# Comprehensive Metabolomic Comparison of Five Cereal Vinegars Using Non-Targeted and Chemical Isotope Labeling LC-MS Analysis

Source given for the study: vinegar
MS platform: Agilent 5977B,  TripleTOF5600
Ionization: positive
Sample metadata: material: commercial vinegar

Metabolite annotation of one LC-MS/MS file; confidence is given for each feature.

Scan(title=1, parent_mz=323.1965, z="1+", rt_sec=683, peaks=[(69.0709, 0.08, "C5H9+"), (74.0258, 0.07), (78.0321, 0.02), (86.0967, 0.16, "C5H12N+"), (96.0450, 0.50, "C5H6NO+"), (97.0646, 0.03, "C6H9O+"), (120.0789, 0.02), (130.0857, 0.09, "C6H12NO2+"), (132.1008, 0.09), (135.0926, 0.01), (145.0611, 0.01), (148.0663, 0.01), (150.0979, 0.04), (154.1582, 0.01), (182.1582, 0.03), (188.0716, 0.03), (192.0602, 0.04), (199.0706, 0.02), (200.1643, 0.02), (203.0830, 0.01), (226.0981, 0.02), (226.1163, 0.01), (235.1243, 0.01), (249.1467, 0.02), (277.1115, 0.01), (277.1338, 0.02), (277.1989, 0.05), (323.1952, 1.00, "precursor")])
The ion is C17H27N2O4+. Likely class: Carboxylic acids and derivatives. Estimated probability 0.98.

Scan(title=2, parent_mz=341.1011, z="1+", rt_sec=684, peaks=[(165.0710, 0.27, "C13H9+"), (177.0632, 0.14), (181.0705, 0.07), (192.0585, 0.14, "C14H8O+•"), (194.0735, 0.59, "C14H10O+•"), (205.0563, 0.20), (205.0707, 0.08), (209.0910, 0.07), (211.0805, 0.09), (219.0832, 0.15), (220.0474, 0.25), (221.0540, 0.16), (222.0654, 0.40), (234.0683, 0.22, "C16H10O2+•"), (235.0735, 0.13), (237.0912, 0.52, "C16H13O2+"), (237.1125, 0.09), (247.0755, 0.18, "C17H11O2+ loss of C2H6O4"), (250.0587, 0.16), (263.0733, 0.28), (265.0865, 1.00, "C17H13O3+ loss of C2H4O3"), (266.0977, 0.09), (282.0866, 0.11), (291.0644, 0.23, "C18H11O4+ loss of CH6O2"), (297.1148, 0.18, "C18H17O4+ loss of CO2"), (308.0662, 0.11), (323.0949, 0.43), (323.1103, 0.10)])
Ion C19H17O6+, likely [M+H]+ of C19H16O6; structure open. Estimated probability 0.93.

Scan(title=3, parent_mz=404.2382, z="1+", rt_sec=684, peaks=[(69.0720, 0.08), (74.0627, 0.06), (76.0396, 0.06, "C2H6NO2+"), (86.0617, 0.04), (86.0969, 0.08, "C5H12N+"), (97.0316, 0.04), (98.0965, 0.07, "C6H12N+"), (132.0672, 0.06), (132.1006, 0.04), (144.1016, 1.00, "C7H14NO2+"), (187.1427, 0.06), (200.1226, 0.10), (211.0623, 0.05), (211.1495, 0.07, "C16H19+"), (222.0681, 0.05), (227.1399, 0.06, "C11H19N2O3+"), (233.1488, 0.16, "C10H21N2O4+"), (235.0766, 0.05), (237.0896, 0.10), (245.1516, 0.28, "C11H21N2O4+"), (255.1282, 0.06), (265.0847, 0.13), (273.1413, 0.17), (297.1132, 0.10), (323.0891, 0.08), (341.1014, 0.10), (386.1053, 0.05), (404.2386, 0.11, "precursor")])
Ion C18H34N3O7+, likely [M+H]+ of C18H33N3O7; structure open. Estimated probability 0.93.
